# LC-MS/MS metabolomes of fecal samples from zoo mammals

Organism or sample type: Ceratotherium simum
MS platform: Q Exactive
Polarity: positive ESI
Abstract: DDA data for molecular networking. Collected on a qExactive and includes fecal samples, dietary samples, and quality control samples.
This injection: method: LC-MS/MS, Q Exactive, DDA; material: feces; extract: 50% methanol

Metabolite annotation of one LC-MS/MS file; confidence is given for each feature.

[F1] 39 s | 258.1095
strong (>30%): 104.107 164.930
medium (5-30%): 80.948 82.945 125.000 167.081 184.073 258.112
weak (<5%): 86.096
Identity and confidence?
Composition C8H21NO6P+; not identified further.
Peaks: 86.096: C5H12N+; 104.107: C5H14NO+; 125.000: C2H6O4P+; 184.073: C5H15NO4P+ (loss of C3H6O2); 258.112: precursor

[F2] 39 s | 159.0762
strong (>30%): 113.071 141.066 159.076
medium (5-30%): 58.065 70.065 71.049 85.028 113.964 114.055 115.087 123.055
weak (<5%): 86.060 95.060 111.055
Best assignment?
C6H11N2O3+; most likely C6H10N2O3 as [M+H]+. No structure assigned.
Peaks: 58.065: C3H8N+; 70.065: C4H8N+ (loss of C2H3NO3); 71.049: C4H7O+ (loss of C2H4N2O2); 85.028: C4H5O2+ (loss of C2H6N2O); 86.060: C4H8NO+ (loss of C2H3NO2); 95.060: C5H7N2+ (loss of CH2O2 + H2O); 111.055: C5H7N2O+ (loss of CH4O2); 113.071: C5H9N2O+ (loss of CH2O2); 114.055: C5H8NO2+ (loss of CH3NO); 115.087: C5H11N2O+ (loss of CO2); 123.055: C6H7N2O+ (loss of 2 H2O); 141.066: C6H9N2O2+ (loss of H2O); 159.076: precursor

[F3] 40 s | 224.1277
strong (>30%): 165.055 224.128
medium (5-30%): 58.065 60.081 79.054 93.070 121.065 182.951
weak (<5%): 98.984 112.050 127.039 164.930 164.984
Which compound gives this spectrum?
Composition C12H18NO3+; not identified further.
Peaks: 58.065: C3H8N+; 60.081: C3H10N+; 79.054: C6H7+; 93.070: C7H9+; 121.065: C8H9O+; 127.039: C6H7O3+ (loss of C6H11N); 165.055: C9H9O3+ (loss of C3H9N); 224.128: precursor

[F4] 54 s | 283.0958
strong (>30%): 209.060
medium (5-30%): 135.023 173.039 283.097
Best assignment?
Formula only (level 4): ion C17H15O4+; adduct uncertain.
Peaks: 209.060: C14H9O2+ (loss of C3H6O2); 283.097: precursor

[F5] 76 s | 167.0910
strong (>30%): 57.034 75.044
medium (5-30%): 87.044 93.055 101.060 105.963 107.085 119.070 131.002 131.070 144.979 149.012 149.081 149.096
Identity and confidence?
C6H15O5+; most likely C6H14O5 as [M+H]+. No structure assigned.
Ranked candidates for C6H14O5 [M+H]+: Diglycerol, OCC(O)COCC(O)CO 0.48; something else 0.52
Peaks: 57.034: C3H5O+; 75.044: C3H7O2+ (loss of C3H8O3); 87.044: C4H7O2+ (loss of C2H8O3); 93.055: C3H9O3+ (loss of C3H6O2); 101.060: C5H9O2+ (loss of CH6O3); 119.070: C5H11O3+ (loss of CH4O2); 131.070: C6H11O3+ (loss of 2 H2O); 149.081: C6H13O4+ (loss of H2O)

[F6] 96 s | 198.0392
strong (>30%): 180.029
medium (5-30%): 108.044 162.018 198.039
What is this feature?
C8H8NO5+; most likely C8H7NO5 as [M+H]+. No structure assigned.
Ranked candidates for C8H7NO5 [M+H]+: 2-amino-5-hydroxybenzene-1,3-dicarboxylic acid, Nc1c(C(=O)O)cc(O)cc1C(=O)O 0.16; Ichiba acid, Cc1ncc(C(=O)O)c(C(=O)O)c1O 0.05; something else 0.79
Peaks: 108.044: C6H6NO+ (loss of C2H2O4); 180.029: C8H6NO4+ (loss of H2O); 198.039: precursor

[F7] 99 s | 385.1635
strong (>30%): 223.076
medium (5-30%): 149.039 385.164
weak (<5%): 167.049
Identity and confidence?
The ion is best explained as C22H25O6+.
Peaks: 167.049: C12H7O+; 223.076: C15H11O2+; 385.164: precursor

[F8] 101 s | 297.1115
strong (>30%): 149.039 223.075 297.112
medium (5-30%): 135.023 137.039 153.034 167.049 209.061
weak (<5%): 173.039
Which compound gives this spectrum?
Formula only (level 4): ion C18H17O4+; adduct uncertain.
Peaks: 167.049: C12H7O+; 209.061: C14H9O2+ (loss of C4H8O2); 223.075: C15H11O2+ (loss of C3H6O2); 297.112: precursor

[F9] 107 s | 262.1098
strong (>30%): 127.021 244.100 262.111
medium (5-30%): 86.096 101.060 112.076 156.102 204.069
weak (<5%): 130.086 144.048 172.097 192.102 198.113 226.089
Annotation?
Composition C11H20NO4S+; not identified further.
Peaks: 86.096: C5H12N+; 101.060: C5H9O2+; 112.076: C6H10NO+; 127.021: C6H7OS+; 130.086: C6H12NO2+; 144.048: C6H10NOS+; 156.102: C8H14NO2+; 172.097: C8H14NO3+ (loss of C3H6OS); 192.102: C11H14NO2+ (loss of H6O2S); 204.069: C8H14NO3S+ (loss of C3H6O); 226.089: C11H16NO2S+ (loss of 2 H2O); 244.100: C11H18NO3S+ (loss of H2O); 262.111: precursor

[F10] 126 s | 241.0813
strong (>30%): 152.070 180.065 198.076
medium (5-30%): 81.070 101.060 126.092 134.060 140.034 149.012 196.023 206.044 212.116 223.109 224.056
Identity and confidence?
Composition C10H13N2O5+; not identified further.
Peaks: 81.070: C6H9+; 101.060: C5H9O2+; 126.092: C7H12NO+; 134.060: C8H8NO+; 140.034: C6H6NO3+; 152.070: C8H10NO2+ (loss of C2H3NO3); 180.065: C9H10NO3+ (loss of CH3NO2); 196.023: C8H6NO5+ (loss of C2H7N); 198.076: C9H12NO4+ (loss of HNCO); 206.044: C10H8NO4+ (loss of H2O + NH3); 224.056: C10H10NO5+ (loss of NH3)

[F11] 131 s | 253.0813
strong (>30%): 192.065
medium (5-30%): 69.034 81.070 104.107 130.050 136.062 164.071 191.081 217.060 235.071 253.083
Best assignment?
Tentative composition C11H13N2O5+.
Peaks: 69.034: C4H5O+; 81.070: C6H9+; 130.050: C5H8NO3+; 164.071: C9H10NO2+ (loss of C2H3NO3); 191.081: C10H11N2O2+ (loss of CH2O3); 192.065: C10H10NO3+ (loss of CH3NO2); 217.060: C11H9N2O3+ (loss of 2 H2O); 235.071: C11H11N2O4+ (loss of H2O); 253.083: precursor

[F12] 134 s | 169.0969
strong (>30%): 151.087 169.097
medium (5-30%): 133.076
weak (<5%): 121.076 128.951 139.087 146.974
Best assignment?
C8H13N2O2+; most likely C8H12N2O2 as [M+H]+. No structure assigned.
Ranked candidates for C8H12N2O2 [M+H]+: 2-[5-(2-hydroxyethyl)pyrazin-2-yl]ethanol, OCCc1cnc(CCO)cn1 0.34; 2-[3-(2-hydroxyethyl)pyrazin-2-yl]ethanol, OCCc1nccnc1CCO 0.25; something else 0.41
Peaks: 121.076: C7H9N2+ (loss of CH4O2); 133.076: C8H9N2+ (loss of 2 H2O); 139.087: C7H11N2O+ (loss of CH2O); 151.087: C8H11N2O+ (loss of H2O); 169.097: precursor

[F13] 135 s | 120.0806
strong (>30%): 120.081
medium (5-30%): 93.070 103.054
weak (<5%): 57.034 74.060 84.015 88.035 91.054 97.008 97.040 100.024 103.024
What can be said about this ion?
Composition C8H10N+; not identified further.
Peaks: 91.054: C7H7+ (loss of CH3N); 93.070: C7H9+ (loss of HCN); 103.054: C8H7+ (loss of NH3); 120.081: precursor

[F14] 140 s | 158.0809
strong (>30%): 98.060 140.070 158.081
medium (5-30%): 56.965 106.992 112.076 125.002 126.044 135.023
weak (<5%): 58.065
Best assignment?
C7H12NO3+; most likely C7H11NO3 as [M+H]+. No structure assigned.
Peaks: 58.065: C3H8N+; 98.060: C5H8NO+ (loss of C2H4O2); 112.076: C6H10NO+ (loss of CH2O2); 140.070: C7H10NO2+ (loss of H2O); 158.081: precursor

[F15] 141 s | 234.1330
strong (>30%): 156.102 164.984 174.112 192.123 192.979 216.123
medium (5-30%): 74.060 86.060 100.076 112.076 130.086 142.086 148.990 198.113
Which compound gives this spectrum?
C10H20NO5+; most likely C10H19NO5 as [M+H]+. No structure assigned.
Peaks: 74.060: C3H8NO+; 86.060: C4H8NO+; 100.076: C5H10NO+; 112.076: C6H10NO+; 130.086: C6H12NO2+; 142.086: C7H12NO2+ (loss of C3H8O3); 156.102: C8H14NO2+ (loss of C2H6O3); 174.112: C8H16NO3+ (loss of C2H4O2); 192.123: C8H18NO4+ (loss of C2H2O); 198.113: C10H16NO3+ (loss of 2 H2O); 216.123: C10H18NO4+ (loss of H2O)

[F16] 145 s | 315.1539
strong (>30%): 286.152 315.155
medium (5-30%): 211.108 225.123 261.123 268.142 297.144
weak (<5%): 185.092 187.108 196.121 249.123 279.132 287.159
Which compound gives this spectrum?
C14H23N2O6+; most likely C14H22N2O6 as [M+H]+. No structure assigned.
Peaks: 185.092: C8H13N2O3+; 187.108: C8H15N2O3+; 196.121: C10H16N2O2+•; 211.108: C10H15N2O3+; 225.123: C11H17N2O3+ (loss of C3H6O3); 249.123: C13H17N2O3+ (loss of CH6O3); 261.123: C14H17N2O3+ (loss of 3 H2O); 268.142: C13H20N2O4+•; 286.152: C13H22N2O5+•; 287.159: C13H23N2O5+ (loss of CO); 297.144: C14H21N2O5+ (loss of H2O); 315.155: precursor

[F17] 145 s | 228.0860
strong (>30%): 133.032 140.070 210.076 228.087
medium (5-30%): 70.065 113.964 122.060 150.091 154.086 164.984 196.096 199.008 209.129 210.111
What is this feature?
Composition C10H14NO5+; not identified further.
Peaks: 70.065: C4H8N+; 122.060: C7H8NO+; 140.070: C7H10NO2+ (loss of C3H4O3); 150.091: C9H12NO+ (loss of CH2O4); 154.086: C8H12NO2+ (loss of C2H2O3); 210.076: C10H12NO4+ (loss of H2O); 228.087: precursor

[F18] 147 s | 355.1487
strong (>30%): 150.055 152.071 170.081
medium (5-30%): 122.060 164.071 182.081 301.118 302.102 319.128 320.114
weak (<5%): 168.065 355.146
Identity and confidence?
C16H23N2O7+; most likely C16H22N2O7 as [M+H]+. No structure assigned.
Peaks: 122.060: C7H8NO+; 150.055: C8H8NO2+; 152.071: C8H10NO2+; 164.071: C9H10NO2+; 168.065: C8H10NO3+; 170.081: C8H12NO3+; 182.081: C9H12NO3+; 301.118: C16H17N2O4+ (loss of 3 H2O); 302.102: C16H16NO5+ (loss of 2 H2O + NH3); 319.128: C16H19N2O5+ (loss of 2 H2O); 320.114: C16H18NO6+ (loss of H2O + NH3); 355.146: precursor

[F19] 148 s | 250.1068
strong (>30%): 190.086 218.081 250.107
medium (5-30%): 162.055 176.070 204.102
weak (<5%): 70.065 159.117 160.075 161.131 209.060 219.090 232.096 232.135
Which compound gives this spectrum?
Composition C13H16NO4+; not identified further.
Peaks: 70.065: C4H8N+; 159.117: C12H15+ (loss of CHNO4); 160.075: C10H10NO+ (loss of C3H6O3); 162.055: C9H8NO2+ (loss of C4H8O2); 176.070: C10H10NO2+ (loss of C3H6O2); 190.086: C11H12NO2+ (loss of C2H4O2); 204.102: C12H14NO2+ (loss of CH2O2); 218.081: C12H12NO3+ (loss of CH4O); 232.096: C13H14NO3+ (loss of H2O); 250.107: precursor

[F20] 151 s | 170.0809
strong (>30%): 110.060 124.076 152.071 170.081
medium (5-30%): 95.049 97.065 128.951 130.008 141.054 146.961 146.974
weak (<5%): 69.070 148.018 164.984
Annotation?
Composition C8H12NO3+; not identified further. May be an in-source fragment of F18.
Peaks: 69.070: C5H9+; 95.049: C6H7O+ (loss of C2H5NO2); 97.065: C6H9O+ (loss of C2H3NO2); 110.060: C6H8NO+ (loss of C2H4O2); 124.076: C7H10NO+ (loss of CH2O2); 141.054: C7H9O3+ (loss of CH3N); 152.071: C8H10NO2+ (loss of H2O); 170.081: precursor

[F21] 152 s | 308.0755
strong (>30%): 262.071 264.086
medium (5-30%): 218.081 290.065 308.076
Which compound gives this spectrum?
C14H14NO7+; most likely C14H13NO7 as [M+H]+. No structure assigned.
Ranked candidates for C14H13NO7 [M+H]+: CCC1(O)C(=O)OCc2c1cc1n(c2=O)CC(C(=O)O)=C1O 0.10; something else 0.90
Peaks: 218.081: C12H12NO3+ (loss of C2H2O4); 262.071: C13H12NO5+ (loss of CH2O2); 264.086: C13H14NO5+ (loss of CO2); 290.065: C14H12NO6+ (loss of H2O); 308.076: precursor

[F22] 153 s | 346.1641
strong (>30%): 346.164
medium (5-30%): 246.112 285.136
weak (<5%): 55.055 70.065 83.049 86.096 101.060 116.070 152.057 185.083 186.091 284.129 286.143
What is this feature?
Level 4: C19H24NO5+.
Peaks: 55.055: C4H7+; 70.065: C4H8N+; 83.049: C5H7O+; 86.096: C5H12N+; 101.060: C5H9O2+; 116.070: C5H10NO2+; 186.091: C12H12NO+; 246.112: C14H16NO3+; 284.129: C17H18NO3+ (loss of C2H6O2); 285.136: C17H19NO3+•; 286.143: C17H20NO3+ (loss of C2H4O2); 346.164: precursor

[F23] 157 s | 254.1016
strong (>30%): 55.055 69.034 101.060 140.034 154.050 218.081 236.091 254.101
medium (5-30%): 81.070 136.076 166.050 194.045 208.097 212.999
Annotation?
C12H16NO5+; most likely C12H15NO5 as [M+H]+. No structure assigned.
Peaks: 55.055: C4H7+; 69.034: C4H5O+; 81.070: C6H9+; 101.060: C5H9O2+; 136.076: C8H10NO+; 140.034: C6H6NO3+; 154.050: C7H8NO3+; 166.050: C8H8NO3+ (loss of C4H8O2); 194.045: C9H8NO4+ (loss of C3H8O); 208.097: C11H14NO3+ (loss of CH2O2); 218.081: C12H12NO3+ (loss of 2 H2O); 236.091: C12H14NO4+ (loss of H2O); 254.101: precursor

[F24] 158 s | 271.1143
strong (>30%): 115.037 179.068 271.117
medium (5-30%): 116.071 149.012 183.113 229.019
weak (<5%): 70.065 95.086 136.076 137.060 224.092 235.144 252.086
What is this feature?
C11H20NaO6+; most likely C11H20O6 as [M+Na]+. No structure assigned.
Peaks: 95.086: C7H11+; 115.037: C3H8NaO3+; 137.060: C8H9O2+; 179.068: C8H12NaO3+ (loss of C3H8O3); 271.117: precursor

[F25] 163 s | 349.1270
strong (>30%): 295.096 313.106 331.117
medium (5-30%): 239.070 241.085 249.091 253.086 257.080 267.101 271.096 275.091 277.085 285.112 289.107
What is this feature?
Composition C18H21O7+; not identified further.
Peaks: 239.070: C15H11O3+; 241.085: C15H13O3+; 249.091: C17H13O2+; 253.086: C16H13O3+ (loss of C2H8O4); 257.080: C15H13O4+ (loss of C3H8O3); 267.101: C17H15O3+ (loss of CH6O4); 271.096: C16H15O4+ (loss of C2H6O3); 275.091: C15H15O5+ (loss of C3H6O2); 277.085: C18H13O3+ (loss of H8O4); 285.112: C17H17O4+ (loss of CH2O2 + H2O); 289.107: C16H17O5+ (loss of C2H4O2); 295.096: C18H15O4+ (loss of 3 H2O); 313.106: C18H17O5+ (loss of 2 H2O); 331.117: C18H19O6+ (loss of H2O)

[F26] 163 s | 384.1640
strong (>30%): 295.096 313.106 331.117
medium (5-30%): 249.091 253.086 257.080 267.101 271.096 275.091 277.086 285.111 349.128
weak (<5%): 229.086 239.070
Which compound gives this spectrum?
C18H26NO8+; most likely C18H22O8 as [M+NH4]+. No structure assigned.
Ranked candidates for C18H22O8 [M+NH4]+: 3-[2,3,4-tris(2-carboxyethyl)phenyl]propanoic acid, O=C(O)CCc1ccc(CCC(=O)O)c(CCC(=O)O)c1CCC(=O)O 0.07; OCc1c(-c2c(CO)c(CO)c(CO)c(CO)c2CO)ccc(O)c1O 0.04; something else 0.89
Peaks: 239.070: C15H11O3+; 249.091: C17H13O2+; 253.086: C16H13O3+; 257.080: C15H13O4+; 267.101: C17H15O3+; 271.096: C16H15O4+; 275.091: C15H15O5+; 285.111: C17H17O4+ (loss of CH9NO4); 295.096: C18H15O4+ (loss of H11NO4); 313.106: C18H17O5+ (loss of H9NO3); 331.117: C18H19O6+ (loss of 2 H2O + NH3); 349.128: C18H21O7+ (loss of H2O + NH3)

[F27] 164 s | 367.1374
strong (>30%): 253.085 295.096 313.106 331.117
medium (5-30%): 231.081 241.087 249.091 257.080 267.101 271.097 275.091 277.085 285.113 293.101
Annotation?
C18H23O8+; most likely C18H22O8 as [M+H]+. No structure assigned.
Ranked candidates for C18H22O8 [M+H]+: 3-[2,3,4-tris(2-carboxyethyl)phenyl]propanoic acid, O=C(O)CCc1ccc(CCC(=O)O)c(CCC(=O)O)c1CCC(=O)O 0.07; OCc1c(-c2c(CO)c(CO)c(CO)c(CO)c2CO)ccc(O)c1O 0.04; something else 0.89
Peaks: 231.081: C17H11O+; 241.087: C15H13O3+; 249.091: C17H13O2+; 253.085: C16H13O3+; 257.080: C15H13O4+; 267.101: C17H15O3+; 271.097: C16H15O4+ (loss of C2H8O4); 275.091: C15H15O5+ (loss of C3H8O3); 277.085: C18H13O3+ (loss of H10O5); 285.113: C17H17O4+ (loss of CH6O4); 293.101: C15H17O6+ (loss of C3H6O2); 295.096: C18H15O4+ (loss of H8O4); 313.106: C18H17O5+ (loss of 3 H2O); 331.117: C18H19O6+ (loss of 2 H2O)

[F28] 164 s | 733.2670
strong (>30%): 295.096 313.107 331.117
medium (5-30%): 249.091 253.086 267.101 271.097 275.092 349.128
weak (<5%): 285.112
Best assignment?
Tentative composition C36H45O16+.
Ranked candidates for C18H22O8 [2M+H]+: 2-[[4-(2,4-dicarboxybutyl)phenyl]methyl]pentanedioic acid, O=C(O)CCC(Cc1ccc(CC(CCC(=O)O)C(=O)O)cc1)C(=O)O 0.07; COc1cc(O)c2c(c1)C1=CC(O)(CC(O)CO)C(O)CC1(C)OC2=O (in silico) 0.06; 3-[2,3,4-tris(2-carboxyethyl)phenyl]propanoic acid, O=C(O)CCc1ccc(CCC(=O)O)c(CCC(=O)O)c1CCC(=O)O 0.03; something else 0.84
Peaks: 249.091: C17H13O2+; 253.086: C16H13O3+; 267.101: C17H15O3+; 271.097: C16H15O4+; 275.092: C15H15O5+; 285.112: C17H17O4+; 295.096: C18H15O4+; 313.107: C18H17O5+; 331.117: C18H19O6+; 349.128: C18H21O7+

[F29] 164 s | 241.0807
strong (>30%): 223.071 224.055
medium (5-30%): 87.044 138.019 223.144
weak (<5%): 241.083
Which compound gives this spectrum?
C10H13N2O5+; most likely C10H12N2O5 as [M+H]+. No structure assigned.
Peaks: 87.044: C4H7O2+; 138.019: C6H4NO3+; 223.071: C10H11N2O4+ (loss of H2O); 224.055: C10H10NO5+ (loss of NH3); 241.083: precursor

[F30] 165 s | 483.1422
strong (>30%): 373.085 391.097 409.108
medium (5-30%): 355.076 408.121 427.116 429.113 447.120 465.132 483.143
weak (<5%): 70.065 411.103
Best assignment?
Formula only (level 4): ion C29H23O7+; adduct uncertain.
Peaks: 391.097: C26H15O4+ (loss of C3H8O3); 408.121: C23H20O7+•; 409.108: C26H17O5+ (loss of C3H6O2); 411.103: C29H15O3+ (loss of H8O4); 427.116: C26H19O6+ (loss of C3H4O); 429.113: C29H17O4+ (loss of 3 H2O); 465.132: C29H21O6+ (loss of H2O); 483.143: precursor

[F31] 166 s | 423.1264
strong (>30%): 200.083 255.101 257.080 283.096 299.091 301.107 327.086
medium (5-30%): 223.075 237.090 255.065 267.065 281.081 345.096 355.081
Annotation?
C20H23O10+; most likely C20H22O10 as [M+H]+. No structure assigned.
Peaks: 200.083: C13H12O2+•; 223.075: C15H11O2+; 237.090: C16H13O2+; 255.065: C15H11O4+; 255.101: C16H15O3+; 257.080: C15H13O4+; 281.081: C17H13O4+; 283.096: C17H15O4+; 299.091: C17H15O5+; 301.107: C17H17O5+; 327.086: C18H15O6+ (loss of C2H8O4); 345.096: C18H17O7+ (loss of C2H6O3); 355.081: C19H15O7+ (loss of CH8O3)

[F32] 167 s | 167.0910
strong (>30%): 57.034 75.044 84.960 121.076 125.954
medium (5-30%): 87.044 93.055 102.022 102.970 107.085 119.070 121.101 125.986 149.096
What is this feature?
C6H15O5+; most likely C6H14O5 as [M+H]+. No structure assigned.
Ranked candidates for C6H14O5 [M+H]+: Diglycerol, OCC(O)COCC(O)CO 0.41; 2-(2,3-dihydroxypropoxy)propane-1,3-diol, OCC(O)COC(CO)CO 0.04; 2-(1,3-dihydroxypropan-2-yloxy)propane-1,3-diol, OCC(CO)OC(CO)CO 0.03; something else 0.52
Peaks: 57.034: C3H5O+; 75.044: C3H7O2+ (loss of C3H8O3); 87.044: C4H7O2+ (loss of C2H8O3); 93.055: C3H9O3+ (loss of C3H6O2); 119.070: C5H11O3+ (loss of CH4O2)

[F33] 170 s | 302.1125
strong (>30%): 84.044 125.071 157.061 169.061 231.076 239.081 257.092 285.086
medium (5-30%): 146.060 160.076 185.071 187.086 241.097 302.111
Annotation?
Composition C15H16N3O4+; not identified further.
Peaks: 84.044: C4H6NO+; 125.071: C6H9N2O+; 146.060: C9H8NO+; 157.061: C6H9N2O3+; 160.076: C10H10NO+; 169.061: C7H9N2O3+; 185.071: C11H9N2O+; 187.086: C11H11N2O+; 231.076: C12H11N2O3+ (loss of C3H5NO); 239.081: C14H11N2O2+ (loss of CH5NO2); 241.097: C14H13N2O2+ (loss of CH3NO2); 257.092: C14H13N2O3+ (loss of CH3NO); 285.086: C15H13N2O4+ (loss of NH3); 302.111: precursor
